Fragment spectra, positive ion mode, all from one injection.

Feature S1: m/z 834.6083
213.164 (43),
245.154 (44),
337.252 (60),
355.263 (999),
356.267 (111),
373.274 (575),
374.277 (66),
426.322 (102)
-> Composition C48H84NO10+; not identified further. (p = 0.95). Observed at 4.9 min.
Peak formulas, by exact mass: 213.164 C16H21+; 245.154 C16H21O2+; 337.252 C24H33O+; 355.263 C24H35O2+; 373.274 C24H37O3+; 426.322 C24H44NO5+

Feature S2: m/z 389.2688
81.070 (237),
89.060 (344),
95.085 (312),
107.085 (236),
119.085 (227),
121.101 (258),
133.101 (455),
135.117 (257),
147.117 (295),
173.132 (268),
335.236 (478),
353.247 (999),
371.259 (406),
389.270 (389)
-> Composition C24H37O4+; not identified further. Likely class: Steroids and steroid derivatives. (p = 1.00). Observed at 4.9 min.
Peak formulas, by exact mass: 81.070 C6H9+; 95.085 C7H11+; 107.085 C8H11+; 119.085 C9H11+; 121.101 C9H13+; 135.117 C10H15+; 147.117 C11H15+; 173.132 C13H17+; 335.236 C24H31O+; 353.247 C24H33O2+; 371.259 C24H35O3+; 389.270 C24H37O4+ precursor

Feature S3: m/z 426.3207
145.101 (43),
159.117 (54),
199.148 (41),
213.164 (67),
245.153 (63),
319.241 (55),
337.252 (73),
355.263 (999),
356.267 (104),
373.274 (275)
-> cholic acid, C24H40O5, [M+NH4]+, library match (level 2). SMILES CC(CCC(=O)O)C1CCC2C3C(O)CC4CC(O)CCC4(C)C3CC(O)C12C Stereochemistry is not determined. Compound class: Steroids and steroid derivatives. Observed at 4.9 min.
Peak formulas, by exact mass: 145.101 C11H13+; 159.117 C12H15+; 199.148 C15H19+; 213.164 C16H21+; 337.252 C24H33O+; 355.263 C24H35O2+; 373.274 C24H37O3+

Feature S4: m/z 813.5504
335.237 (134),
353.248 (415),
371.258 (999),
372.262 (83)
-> Composition C48H77O10+; not identified further. Likely class: Steroids and steroid derivatives. (p = 1.00). Observed at 4.9 min.
Chance of each structure for C24H38O5 [2M+H]+: 7-Ketodeoxycholic acid, CC(CCC(=O)O)C1CCC2C3C(=O)CC4CC(O)CCC4(C)C3CC(O)C12C 30%; none of these 70%
Peak formulas, by exact mass: 335.237 C24H31O+; 353.248 C24H33O2+; 371.258 C24H35O3+

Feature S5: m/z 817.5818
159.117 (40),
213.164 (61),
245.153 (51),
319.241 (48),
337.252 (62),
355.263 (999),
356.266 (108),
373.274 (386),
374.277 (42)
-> Composition C48H81O10+; not identified further. Likely class: Steroids and steroid derivatives. (p = 1.00). Observed at 4.9 min.
Chance of each structure for C24H40O5 [2M+H]+: Muricholic acid, CC(CCC(=O)O)C1CCC2C3C(O)C(O)C4CC(O)CCC4(C)C3CCC12C 30%; none of these 70%
Peak formulas, by exact mass: 159.117 C12H15+; 213.164 C16H21+; 245.153 C16H21O2+; 319.241 C24H31+; 337.252 C24H33O+; 355.263 C24H35O2+; 373.274 C24H37O3+

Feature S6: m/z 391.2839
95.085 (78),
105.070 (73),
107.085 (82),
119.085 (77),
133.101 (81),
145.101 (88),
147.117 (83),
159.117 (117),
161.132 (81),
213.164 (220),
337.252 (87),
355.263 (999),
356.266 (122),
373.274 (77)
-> [M+H-H2O]+, C24H40O5, CC(CCC(=O)O)C1CCC2C3C(O)CC4CC(O)CCC4(C)C3CC(O)C12C, cholic acid [level 2] Could also be 1,3,12-Trihydroxycholan-24-oic acid (CC(CCC(=O)O)C1CCC2C3CCC4CC(O)CC(O)C4(C)C3CC(O)C12C). Belongs to Steroids and steroid derivatives. Observed at 4.9 min.
Peak formulas, by exact mass: 95.085 C7H11+; 105.070 C8H9+; 107.085 C8H11+; 119.085 C9H11+; 145.101 C11H13+; 147.117 C11H15+; 159.117 C12H15+; 161.132 C12H17+; 213.164 C16H21+; 337.252 C24H33O+; 355.263 C24H35O2+

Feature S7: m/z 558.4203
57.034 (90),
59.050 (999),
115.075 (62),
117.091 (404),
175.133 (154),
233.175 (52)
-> [M+NH4]+ of C27H56O10: PPG (9), CC(O)COC(C)COC(C)COC(C)COC(C)COC(C)COC(C)COC(C)COC(C)CO. Likely class: Organooxygen compounds. (p = 0.97). Observed at 4.9 min.
Chance of each structure for C27H56O10 [M+NH4]+: PPG (9), CC(O)COC(C)COC(C)COC(C)COC(C)COC(C)COC(C)COC(C)COC(C)CO 97%; none of these 3%
Peak formulas, by exact mass: 57.034 C3H5O+; 59.050 C3H7O+; 115.075 C6H11O2+; 117.091 C6H13O2+; 175.133 C9H19O3+; 233.175 C12H25O4+

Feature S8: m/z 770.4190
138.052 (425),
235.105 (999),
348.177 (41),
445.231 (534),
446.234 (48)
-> No annotation. Observed at 4.9 min.

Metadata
Organism: Homo sapiens
Mass spectrometer: Q Exactive
Study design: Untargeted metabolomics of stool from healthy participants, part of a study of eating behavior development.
Clinical group: healthy
Method: C18 RP-UHPLC, Q Exactive, positive mode
Extract: ethanol-water (9:1)
Material: stool
Title: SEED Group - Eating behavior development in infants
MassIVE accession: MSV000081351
